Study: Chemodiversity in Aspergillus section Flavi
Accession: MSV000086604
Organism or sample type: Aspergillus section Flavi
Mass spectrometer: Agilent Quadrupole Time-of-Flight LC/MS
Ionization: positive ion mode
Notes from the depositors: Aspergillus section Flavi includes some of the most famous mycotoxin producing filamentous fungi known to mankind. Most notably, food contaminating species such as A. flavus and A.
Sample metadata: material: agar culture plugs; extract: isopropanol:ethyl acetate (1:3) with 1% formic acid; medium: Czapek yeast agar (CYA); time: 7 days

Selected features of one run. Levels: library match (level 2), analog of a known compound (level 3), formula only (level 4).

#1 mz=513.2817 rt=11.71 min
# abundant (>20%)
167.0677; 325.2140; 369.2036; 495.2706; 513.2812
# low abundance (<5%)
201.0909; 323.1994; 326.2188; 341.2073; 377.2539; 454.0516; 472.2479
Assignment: C28H42NaO7+; most likely C28H42O7 as [M+Na]+. No structure assigned. Likely class: Prenol lipids. (p = 0.94).
Peak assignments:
- m/z 167.0677 C7H12NaO3+
- m/z 495.2706 C28H40NaO6+ loss of H2O
- m/z 513.2812 C28H42NaO7+ (precursor)

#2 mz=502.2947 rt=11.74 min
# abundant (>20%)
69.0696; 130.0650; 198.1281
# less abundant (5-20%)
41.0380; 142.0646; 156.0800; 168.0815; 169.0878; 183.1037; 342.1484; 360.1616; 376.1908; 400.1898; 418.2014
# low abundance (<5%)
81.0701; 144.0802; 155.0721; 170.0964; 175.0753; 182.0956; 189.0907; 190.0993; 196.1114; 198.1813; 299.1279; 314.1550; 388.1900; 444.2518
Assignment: C32H39NO4, [M+H]+: C=CC(C)(C)c1cccc2[nH]c3c(c12)CC1CCC2(O)C4=CC(=O)C5OC4(CCC2(C)C31C)OC5(C)C or an isomer (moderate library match). Compound class: Organoheterocyclic compounds / Naphthopyrans.
Peak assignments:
- m/z 41.0380 C3H5+
- m/z 69.0696 C5H9+
- m/z 130.0650 C9H8N+
- m/z 144.0802 C10H10N+
- m/z 156.0800 C11H10N+
- m/z 170.0964 C12H12N+
- m/z 175.0753 C11H11O2+
- m/z 182.0956 C13H12N+
- m/z 189.0907 C12H13O2+
- m/z 196.1114 C14H14N+
- m/z 198.1281 C14H16N+
- m/z 376.1908 C24H26NO3+
- m/z 418.2014 C26H28NO4+ loss of C6H12
- m/z 444.2518 C29H34NO3+ loss of C3H6O

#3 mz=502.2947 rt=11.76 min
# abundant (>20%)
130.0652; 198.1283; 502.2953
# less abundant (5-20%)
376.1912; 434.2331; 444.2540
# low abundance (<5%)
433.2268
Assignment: C32H40NO4+; most likely C32H39NO4 as [M+H]+. No structure assigned. Likely class: Naphthopyrans. (p = 0.99).
Peak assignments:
- m/z 130.0652 C9H8N+
- m/z 198.1283 C14H16N+
- m/z 376.1912 C24H26NO3+
- m/z 434.2331 C27H32NO4+ loss of C5H8
- m/z 444.2540 C29H34NO3+ loss of C3H6O
- m/z 502.2953 C32H40NO4+ (precursor)
Possible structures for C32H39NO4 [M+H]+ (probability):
- 0.17 C=CC(C)(C)c1cccc2[nH]c3c(c12)CC1CCC2(O)C4=CC(=O)C5OC4(CCC2(C)C31C)OC5(C)C
- 0.04 beta-Aflatrem, C=CC(C)(C)c1ccc2[nH]c3c(c2c1)CC1CCC2(O)C4=CC(=O)C5OC4(CCC2(C)C31C)OC5(C)C
- 0.79 none of these

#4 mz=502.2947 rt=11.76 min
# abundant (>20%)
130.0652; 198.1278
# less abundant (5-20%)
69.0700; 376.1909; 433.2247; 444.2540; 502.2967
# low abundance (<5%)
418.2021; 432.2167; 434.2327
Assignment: C32H40NO4+; most likely C32H39NO4 as [M+H]+. No structure assigned. Likely class: Naphthopyrans. (p = 0.99).
Peak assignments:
- m/z 69.0700 C5H9+
- m/z 130.0652 C9H8N+
- m/z 198.1278 C14H16N+
- m/z 376.1909 C24H26NO3+
- m/z 418.2021 C26H28NO4+ loss of C6H12
- m/z 434.2327 C27H32NO4+ loss of C5H8
- m/z 444.2540 C29H34NO3+ loss of C3H6O
- m/z 502.2967 C32H40NO4+ (precursor)
Possible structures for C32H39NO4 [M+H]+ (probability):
- 0.17 C=CC(C)(C)c1cccc2[nH]c3c(c12)CC1CCC2(O)C4=CC(=O)C5OC4(CCC2(C)C31C)OC5(C)C
- 0.04 beta-Aflatrem, C=CC(C)(C)c1ccc2[nH]c3c(c2c1)CC1CCC2(O)C4=CC(=O)C5OC4(CCC2(C)C31C)OC5(C)C
- 0.79 none of these

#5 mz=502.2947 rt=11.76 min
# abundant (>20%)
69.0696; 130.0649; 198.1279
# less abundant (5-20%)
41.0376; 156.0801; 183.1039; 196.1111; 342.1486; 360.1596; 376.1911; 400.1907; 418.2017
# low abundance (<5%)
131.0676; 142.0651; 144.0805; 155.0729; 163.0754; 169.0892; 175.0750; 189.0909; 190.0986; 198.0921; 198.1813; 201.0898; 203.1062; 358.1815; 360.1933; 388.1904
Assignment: [M+H]+ of C32H39NO4; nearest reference C1(C)(C)OC23CCC4(C)C(O)(CCC5Cc6c([nH]c7cccc(C(C)(C)C=C)c67)C54C)C2=CC(=O)C1O3, or a close isomer. Class: Naphthopyrans.
Peak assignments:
- m/z 41.0376 C3H5+
- m/z 69.0696 C5H9+
- m/z 130.0649 C9H8N+
- m/z 144.0805 C10H10N+
- m/z 156.0801 C11H10N+
- m/z 175.0750 C11H11O2+
- m/z 189.0909 C12H13O2+
- m/z 196.1111 C14H14N+
- m/z 198.1279 C14H16N+
- m/z 203.1062 C13H15O2+
- m/z 360.1596 C23H22NO3+
- m/z 376.1911 C24H26NO3+
- m/z 418.2017 C26H28NO4+ loss of C6H12

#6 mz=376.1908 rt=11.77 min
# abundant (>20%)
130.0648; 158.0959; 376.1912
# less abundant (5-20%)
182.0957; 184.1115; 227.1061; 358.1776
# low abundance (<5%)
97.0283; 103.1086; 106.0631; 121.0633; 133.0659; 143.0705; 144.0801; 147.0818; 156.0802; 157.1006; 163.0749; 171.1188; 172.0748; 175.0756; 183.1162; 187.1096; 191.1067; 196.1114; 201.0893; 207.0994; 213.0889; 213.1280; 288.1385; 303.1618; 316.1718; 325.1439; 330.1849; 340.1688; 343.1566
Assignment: The ion is C24H26NO3+. Likely class: Indoles and derivatives. (p = 0.95).
Peak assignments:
- m/z 130.0648 C9H8N+
- m/z 144.0801 C10H10N+
- m/z 156.0802 C11H10N+
- m/z 157.1006 C12H13+
- m/z 158.0959 C11H12N+
- m/z 163.0749 C10H11O2+
- m/z 172.0748 C11H10NO+
- m/z 175.0756 C11H11O2+
- m/z 182.0957 C13H12N+
- m/z 183.1162 C14H15+
- m/z 184.1115 C13H14N+
- m/z 191.1067 C12H15O2+
- m/z 196.1114 C14H14N+
- m/z 213.1280 C15H17O+
- m/z 227.1061 C15H15O2+
- m/z 288.1385 C20H18NO+ loss of C4H8O2
- m/z 340.1688 C24H22NO+ loss of 2 H2O
- m/z 358.1776 C24H24NO2+ loss of H2O
- m/z 376.1912 C24H26NO3+ (precursor)

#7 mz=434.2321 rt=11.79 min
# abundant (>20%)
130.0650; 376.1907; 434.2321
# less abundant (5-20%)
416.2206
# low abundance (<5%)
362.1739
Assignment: The ion is C27H32NO4+. Likely class: Naphthopyrans. (p = 1.00).
Peak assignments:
- m/z 130.0650 C9H8N+
- m/z 362.1739 C23H24NO3+ loss of C4H8O
- m/z 376.1907 C24H26NO3+ loss of C3H6O
- m/z 416.2206 C27H30NO3+ loss of H2O
- m/z 434.2321 C27H32NO4+ (precursor)

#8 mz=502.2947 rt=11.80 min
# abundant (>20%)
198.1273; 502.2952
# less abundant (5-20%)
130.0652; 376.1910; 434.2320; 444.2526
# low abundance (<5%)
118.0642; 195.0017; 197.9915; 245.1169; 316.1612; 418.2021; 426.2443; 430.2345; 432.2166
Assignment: C32H40NO4+; most likely C32H39NO4 as [M+H]+. No structure assigned. Likely class: Naphthopyrans. (p = 0.96).
Peak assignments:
- m/z 130.0652 C9H8N+
- m/z 198.1273 C14H16N+
- m/z 376.1910 C24H26NO3+
- m/z 432.2166 C27H30NO4+ loss of C5H10
- m/z 434.2320 C27H32NO4+ loss of C5H8
- m/z 444.2526 C29H34NO3+ loss of C3H6O
- m/z 502.2952 C32H40NO4+ (precursor)
Possible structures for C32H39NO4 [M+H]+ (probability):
- 0.17 C=CC(C)(C)c1cccc2[nH]c3c(c12)CC1CCC2(O)C4=CC(=O)C5OC4(CCC2(C)C31C)OC5(C)C
- 0.04 beta-Aflatrem, C=CC(C)(C)c1ccc2[nH]c3c(c2c1)CC1CCC2(O)C4=CC(=O)C5OC4(CCC2(C)C31C)OC5(C)C
- 0.79 none of these

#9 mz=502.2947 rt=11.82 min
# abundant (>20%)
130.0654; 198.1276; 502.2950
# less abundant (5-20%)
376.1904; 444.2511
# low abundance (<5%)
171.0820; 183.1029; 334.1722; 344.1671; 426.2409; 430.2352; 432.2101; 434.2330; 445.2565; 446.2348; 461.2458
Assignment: C32H40NO4+; most likely C32H39NO4 as [M+H]+. No structure assigned. Likely class: Naphthopyrans. (p = 0.97).
Peak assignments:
- m/z 130.0654 C9H8N+
- m/z 198.1276 C14H16N+
- m/z 376.1904 C24H26NO3+
- m/z 434.2330 C27H32NO4+ loss of C5H8
- m/z 444.2511 C29H34NO3+ loss of C3H6O
- m/z 502.2950 C32H40NO4+ (precursor)
Possible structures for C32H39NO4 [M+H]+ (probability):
- 0.17 C=CC(C)(C)c1cccc2[nH]c3c(c12)CC1CCC2(O)C4=CC(=O)C5OC4(CCC2(C)C31C)OC5(C)C
- 0.04 beta-Aflatrem, C=CC(C)(C)c1ccc2[nH]c3c(c2c1)CC1CCC2(O)C4=CC(=O)C5OC4(CCC2(C)C31C)OC5(C)C
- 0.79 none of these

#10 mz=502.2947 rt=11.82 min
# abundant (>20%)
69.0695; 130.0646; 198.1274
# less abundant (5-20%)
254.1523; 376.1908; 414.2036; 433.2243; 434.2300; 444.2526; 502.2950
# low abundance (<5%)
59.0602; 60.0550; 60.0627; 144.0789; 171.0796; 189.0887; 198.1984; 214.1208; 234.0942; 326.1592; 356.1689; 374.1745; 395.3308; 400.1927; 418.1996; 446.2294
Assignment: C32H40NO4+; most likely C32H39NO4 as [M+H]+. No structure assigned. Likely class: Naphthopyrans. (p = 0.96).
Peak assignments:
- m/z 69.0695 C5H9+
- m/z 130.0646 C9H8N+
- m/z 198.1274 C14H16N+
- m/z 254.1523 C17H20NO+
- m/z 376.1908 C24H26NO3+
- m/z 414.2036 C27H28NO3+ loss of C5H12O
- m/z 418.1996 C26H28NO4+ loss of C6H12
- m/z 433.2243 C27H31NO4+•
- m/z 434.2300 C27H32NO4+ loss of C5H8
- m/z 444.2526 C29H34NO3+ loss of C3H6O
- m/z 502.2950 C32H40NO4+ (precursor)
Possible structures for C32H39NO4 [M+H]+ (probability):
- 0.17 C=CC(C)(C)c1cccc2[nH]c3c(c12)CC1CCC2(O)C4=CC(=O)C5OC4(CCC2(C)C31C)OC5(C)C
- 0.04 beta-Aflatrem, C=CC(C)(C)c1ccc2[nH]c3c(c2c1)CC1CCC2(O)C4=CC(=O)C5OC4(CCC2(C)C31C)OC5(C)C
- 0.79 none of these

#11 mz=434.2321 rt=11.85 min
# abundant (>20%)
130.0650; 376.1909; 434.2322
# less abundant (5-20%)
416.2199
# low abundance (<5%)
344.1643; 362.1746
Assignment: C27H32NO4+; most likely C27H31NO4 as [M+H]+. No structure assigned. Likely class: Naphthopyrans. (p = 0.97).
Peak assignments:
- m/z 130.0650 C9H8N+
- m/z 362.1746 C23H24NO3+ loss of C4H8O
- m/z 376.1909 C24H26NO3+ loss of C3H6O
- m/z 416.2199 C27H30NO3+ loss of H2O
- m/z 434.2322 C27H32NO4+ (precursor)
Possible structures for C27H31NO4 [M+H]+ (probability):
- 0.24 CC1(C)OC23CCC4(C)C(O)(CCC5Cc6c([nH]c7ccccc67)C54C)C2=CC(=O)C1O3
- 0.09 CC1(C)OC23CCC4(C)C(=C2CC(=O)C1O3)C(O)CC1Cc2c([nH]c3ccccc23)C14C
- 0.07 CC1(C)OC23CCC4(C)C(CCC5(O)Cc6c([nH]c7ccccc67)C54C)C2=CC(=O)C1O3 (in silico)
- 0.60 none of these

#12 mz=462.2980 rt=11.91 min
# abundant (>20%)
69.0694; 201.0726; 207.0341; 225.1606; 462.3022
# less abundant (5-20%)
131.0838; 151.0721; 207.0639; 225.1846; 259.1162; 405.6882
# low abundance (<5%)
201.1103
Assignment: No confident match or formula.

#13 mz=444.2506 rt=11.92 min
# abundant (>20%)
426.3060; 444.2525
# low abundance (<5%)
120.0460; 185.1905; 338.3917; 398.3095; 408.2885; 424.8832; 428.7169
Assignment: No annotation.

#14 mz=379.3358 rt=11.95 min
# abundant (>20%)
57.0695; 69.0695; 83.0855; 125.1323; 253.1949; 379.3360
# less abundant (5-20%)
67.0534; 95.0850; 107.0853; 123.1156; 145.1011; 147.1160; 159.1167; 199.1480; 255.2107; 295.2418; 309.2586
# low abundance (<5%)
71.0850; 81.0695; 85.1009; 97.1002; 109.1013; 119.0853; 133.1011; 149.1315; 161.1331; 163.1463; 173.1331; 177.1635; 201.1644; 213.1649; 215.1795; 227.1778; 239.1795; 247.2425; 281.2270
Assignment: The ion is C28H43+. Likely class: Steroids and steroid derivatives. (p = 1.00).
Peak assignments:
- m/z 57.0695 C4H9+
- m/z 67.0534 C5H7+
- m/z 69.0695 C5H9+
- m/z 71.0850 C5H11+
- m/z 81.0695 C6H9+
- m/z 83.0855 C6H11+
- m/z 85.1009 C6H13+
- m/z 95.0850 C7H11+
- m/z 97.1002 C7H13+
- m/z 107.0853 C8H11+
- m/z 109.1013 C8H13+
- m/z 119.0853 C9H11+
- m/z 123.1156 C9H15+
- m/z 125.1323 C9H17+
- m/z 133.1011 C10H13+
- m/z 145.1011 C11H13+
- m/z 147.1160 C11H15+
- m/z 149.1315 C11H17+
- m/z 159.1167 C12H15+
- m/z 161.1331 C12H17+
- m/z 173.1331 C13H17+
- m/z 177.1635 C13H21+
- m/z 199.1480 C15H19+
- m/z 201.1644 C15H21+
- m/z 215.1795 C16H23+
- m/z 227.1778 C17H23+
- m/z 239.1795 C18H23+
- m/z 247.2425 C18H31+
- m/z 253.1949 C19H25+
- m/z 255.2107 C19H27+
- m/z 281.2270 C21H29+ loss of C7H14
- m/z 295.2418 C22H31+ loss of C6H12
- m/z 309.2586 C23H33+ loss of C5H10
- m/z 379.3360 C28H43+ (precursor)
Possible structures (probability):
- 0.26 Ergosterol, CC(C)C(C)C=CC(C)C1CCC2C3=CC=C4CC(O)CCC4(C)C3CCC21C as [M+H-H2O]+
- 0.08 CC(C)C(C)C=CC(C)C1CCC2C3C(O)C=C4CC(O)CCC4(C)C3CCC12C as [M+H-2H2O]+
- 0.04 CC1=C(C=CC2=CCCC3(C)C2CCC3C(C)C=CC(C)C(C)C)CC(O)CC1 as [M+H-H2O]+
- 0.03 ergosta-7,22-diene-3beta,6beta-diol, CC(C)C(C)C=CC(C)C1CCC2C3=CC(O)C4CC(O)CCC4(C)C3CCC21C as [M+H-2H2O]+
- 0.59 none of these

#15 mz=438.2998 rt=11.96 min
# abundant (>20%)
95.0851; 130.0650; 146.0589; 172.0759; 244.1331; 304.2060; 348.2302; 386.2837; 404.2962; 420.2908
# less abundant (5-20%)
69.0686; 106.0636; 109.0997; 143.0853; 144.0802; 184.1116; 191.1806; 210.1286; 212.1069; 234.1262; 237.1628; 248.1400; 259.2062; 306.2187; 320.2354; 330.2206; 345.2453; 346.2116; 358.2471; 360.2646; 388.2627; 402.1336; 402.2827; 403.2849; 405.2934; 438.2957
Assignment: Ion formula probably C28H40NO3+. (p = 0.88).
Peak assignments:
- m/z 95.0851 C7H11+
- m/z 130.0650 C9H8N+
- m/z 143.0853 C11H11+
- m/z 144.0802 C10H10N+
- m/z 146.0589 C9H8NO+
- m/z 172.0759 C11H10NO+
- m/z 184.1116 C13H14N+
- m/z 212.1069 C14H14NO+
- m/z 234.1262 C17H16N+
- m/z 237.1628 C18H21+
- m/z 244.1331 C15H18NO2+
- m/z 259.2062 C18H27O+
- m/z 304.2060 C22H26N+
- m/z 320.2354 C23H30N+
- m/z 345.2453 C25H31N+•
- m/z 348.2302 C24H30NO+ loss of C4H10O2
- m/z 388.2627 C27H34NO+ loss of CH6O2
- m/z 403.2849 C28H37NO+•
- m/z 420.2908 C28H38NO2+ loss of H2O
- m/z 438.2957 C28H40NO3+ (precursor)
Possible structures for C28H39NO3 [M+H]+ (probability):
- 0.21 Terpendole e, CC(C)(O)C1CC(O)C2(C)C(CCC3(C)C2CCC2Cc4c([nH]c5ccccc45)C23C)O1
- 0.79 none of these

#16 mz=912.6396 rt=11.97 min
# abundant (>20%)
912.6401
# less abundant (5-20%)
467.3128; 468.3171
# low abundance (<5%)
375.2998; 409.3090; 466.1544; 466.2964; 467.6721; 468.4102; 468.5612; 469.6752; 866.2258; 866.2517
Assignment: Unassigned.

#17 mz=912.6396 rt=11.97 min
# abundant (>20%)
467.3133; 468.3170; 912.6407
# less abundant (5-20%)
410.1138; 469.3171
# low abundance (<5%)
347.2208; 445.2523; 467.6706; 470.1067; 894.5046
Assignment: No annotation.

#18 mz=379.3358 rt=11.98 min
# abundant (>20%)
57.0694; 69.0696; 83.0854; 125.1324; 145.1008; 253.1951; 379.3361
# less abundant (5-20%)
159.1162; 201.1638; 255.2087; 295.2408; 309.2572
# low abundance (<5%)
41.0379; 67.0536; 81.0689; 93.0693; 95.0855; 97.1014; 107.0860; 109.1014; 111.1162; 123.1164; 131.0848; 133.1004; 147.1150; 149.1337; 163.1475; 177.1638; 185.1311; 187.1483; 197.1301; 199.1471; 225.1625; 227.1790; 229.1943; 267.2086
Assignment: The ion is C28H43+. Likely class: Steroids and steroid derivatives. (p = 1.00).
Peak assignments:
- m/z 41.0379 C3H5+
- m/z 57.0694 C4H9+
- m/z 67.0536 C5H7+
- m/z 69.0696 C5H9+
- m/z 81.0689 C6H9+
- m/z 83.0854 C6H11+
- m/z 93.0693 C7H9+
- m/z 95.0855 C7H11+
- m/z 97.1014 C7H13+
- m/z 107.0860 C8H11+
- m/z 109.1014 C8H13+
- m/z 111.1162 C8H15+
- m/z 123.1164 C9H15+
- m/z 125.1324 C9H17+
- m/z 131.0848 C10H11+
- m/z 133.1004 C10H13+
- m/z 145.1008 C11H13+
- m/z 159.1162 C12H15+
- m/z 163.1475 C12H19+
- m/z 177.1638 C13H21+
- m/z 185.1311 C14H17+
- m/z 187.1483 C14H19+
- m/z 199.1471 C15H19+
- m/z 201.1638 C15H21+
- m/z 225.1625 C17H21+
- m/z 227.1790 C17H23+
- m/z 229.1943 C17H25+
- m/z 253.1951 C19H25+
- m/z 295.2408 C22H31+ loss of C6H12
- m/z 309.2572 C23H33+ loss of C5H10
- m/z 379.3361 C28H43+ (precursor)
Possible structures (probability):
- 0.26 Ergosterol, CC(C)C(C)C=CC(C)C1CCC2C3=CC=C4CC(O)CCC4(C)C3CCC21C as [M+H-H2O]+
- 0.08 CC(C)C(C)C=CC(C)C1CCC2C3C(O)C=C4CC(O)CCC4(C)C3CCC12C as [M+H-2H2O]+
- 0.04 CC1=C(C=CC2=CCCC3(C)C2CCC3C(C)C=CC(C)C(C)C)CC(O)CC1 as [M+H-H2O]+
- 0.03 ergosta-7,22-diene-3beta,6beta-diol, CC(C)C(C)C=CC(C)C1CCC2C3=CC(O)C4CC(O)CCC4(C)C3CCC21C as [M+H-2H2O]+
- 0.59 none of these
